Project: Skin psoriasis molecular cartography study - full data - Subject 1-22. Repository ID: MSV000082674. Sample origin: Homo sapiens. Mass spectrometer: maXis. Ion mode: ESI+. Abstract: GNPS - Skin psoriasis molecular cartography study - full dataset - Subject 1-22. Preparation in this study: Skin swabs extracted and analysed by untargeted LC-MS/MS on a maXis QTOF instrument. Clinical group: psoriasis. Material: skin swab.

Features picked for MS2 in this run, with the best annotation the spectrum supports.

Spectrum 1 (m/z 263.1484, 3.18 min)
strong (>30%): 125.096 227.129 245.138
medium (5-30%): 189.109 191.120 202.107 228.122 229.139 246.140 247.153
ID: C12H23O6+; most likely C12H22O6 as [M+H]+. No structure assigned. Estimated probability 0.95.
Peak assignments: 125.096 C8H13O+ (C4H10O5 lost); 227.129 C12H19O4+ (2 H2O lost); 245.138 C12H21O5+ (H2O lost)

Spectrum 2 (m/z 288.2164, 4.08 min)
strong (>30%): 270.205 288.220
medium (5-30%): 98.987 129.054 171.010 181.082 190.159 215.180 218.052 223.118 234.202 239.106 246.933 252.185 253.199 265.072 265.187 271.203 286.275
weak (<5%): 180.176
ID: The ion is C15H30NO4+. Estimated probability 0.94.
Peak assignments: 129.054 C6H9O3+ (C9H21NO lost); 190.159 C13H20N+ (C2H10O4 lost); 270.205 C15H28NO3+ (H2O lost)

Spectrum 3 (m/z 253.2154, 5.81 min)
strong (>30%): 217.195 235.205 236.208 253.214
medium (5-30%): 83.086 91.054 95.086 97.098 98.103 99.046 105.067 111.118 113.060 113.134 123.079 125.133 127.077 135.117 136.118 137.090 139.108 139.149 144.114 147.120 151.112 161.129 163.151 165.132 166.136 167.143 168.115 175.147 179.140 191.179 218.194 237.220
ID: The ion is C16H29O2+. Estimated probability 0.99.
Peak assignments: 83.086 C6H11+ (C10H18O2 lost); 91.054 C7H7+ (C9H22O2 lost); 95.086 C7H11+ (C9H18O2 lost); 113.060 C6H9O2+ (C10H20 lost); 125.133 C9H17+ (C7H12O2 lost); 135.117 C10H15+ (C6H14O2 lost); 151.112 C10H15O+ (C6H14O lost); 167.143 C11H19O+ (C5H10O lost); 175.147 C13H19+ (C3H10O2 lost); 191.179 C14H23+ (C2H6O2 lost); 217.195 C16H25+ (2 H2O lost); 235.205 C16H27O+ (H2O lost); 253.214 C16H29O2+ (precursor)

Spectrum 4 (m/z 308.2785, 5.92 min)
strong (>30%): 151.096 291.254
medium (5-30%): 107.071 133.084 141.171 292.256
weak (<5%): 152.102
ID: C16H38NO4+; most likely C16H34O4 as [M+NH4]+. No structure assigned. Estimated probability 0.98.
Peak assignments: 107.071 C4H11O3+; 151.096 C6H15O4+ (C10H23N lost); 291.254 C16H35O4+ (NH3 lost)
Candidates for C16H34O4 [M+NH4]+, with the chance of each: 0.13 2-[2-(2-decoxyethoxy)ethoxy]ethanol, CCCCCCCCCCOCCOCCOCCO; 0.05 2-[2-[2-(7-methylnonoxy)ethoxy]ethoxy]ethanol, CCC(C)CCCCCCOCCOCCOCCO; 0.04 2-[2-[2-(8-methylnonoxy)ethoxy]ethoxy]ethanol, CC(C)CCCCCCCOCCOCCOCCO; 0.78 other

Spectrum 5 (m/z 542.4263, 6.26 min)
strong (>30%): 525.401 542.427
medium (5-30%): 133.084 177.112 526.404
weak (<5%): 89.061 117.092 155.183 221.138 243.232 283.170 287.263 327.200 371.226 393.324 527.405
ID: C27H60NO9+; most likely C27H56O9 as [M+NH4]+. No structure assigned. Likely class: Organooxygen compounds. Estimated probability 0.92.
Peak assignments: 177.112 C8H17O4+; 221.138 C10H21O5+; 243.232 C15H31O2+; 327.200 C14H31O8+; 371.226 C16H35O9+ (C11H25N lost); 525.401 C27H57O9+ (NH3 lost); 542.427 C27H60NO9+ (precursor)
Candidates for C27H56O9 [M+NH4]+, with the chance of each: 0.47 CCCCCCCCCCCOCCOCCOCCOCCOCCOCCOCCOCCO; 0.53 other

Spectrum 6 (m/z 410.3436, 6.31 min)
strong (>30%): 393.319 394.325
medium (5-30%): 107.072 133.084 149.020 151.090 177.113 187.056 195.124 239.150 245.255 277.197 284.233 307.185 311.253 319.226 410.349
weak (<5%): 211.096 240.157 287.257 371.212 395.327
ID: C21H48NO6+; most likely C21H44O6 as [M+NH4]+. No structure assigned. Estimated probability 0.93.
Peak assignments: 195.124 C8H19O5+; 239.150 C10H23O6+ (C11H25N lost); 393.319 C21H45O6+ (NH3 lost); 410.349 C21H48NO6+ (precursor)
Candidates for C21H44O6 [M+NH4]+, with the chance of each: 0.45 2-[2-[2-[2-(2-undecoxyethoxy)ethoxy]ethoxy]ethoxy]ethanol, CCCCCCCCCCCOCCOCCOCCOCCOCCO; 0.09 CC(C)CCCCCCCCOCCOCCOCCOCCOCCO; 0.07 CCC(C)CCCCCCCOCCOCCOCCOCCOCCO; 0.04 CCCCCCCC(C)CCOCCOCCOCCOCCOCCO; 0.35 other

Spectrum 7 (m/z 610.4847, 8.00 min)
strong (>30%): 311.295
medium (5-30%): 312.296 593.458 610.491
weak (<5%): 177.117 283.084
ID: C32H68NO9+; most likely C32H64O9 as [M+NH4]+. No structure assigned. Likely class: Fatty Acyls. Estimated probability 0.92.
Peak assignments: 311.295 C20H39O2+; 593.458 C32H65O9+ (NH3 lost); 610.491 C32H68NO9+ (precursor)
Candidates for C32H64O9 [M+NH4]+, with the chance of each: 0.57 CCCCCCCCCCCCCCCCCC(=O)OCCOCCOCCOCCOCCOCCOCCO; 0.43 other
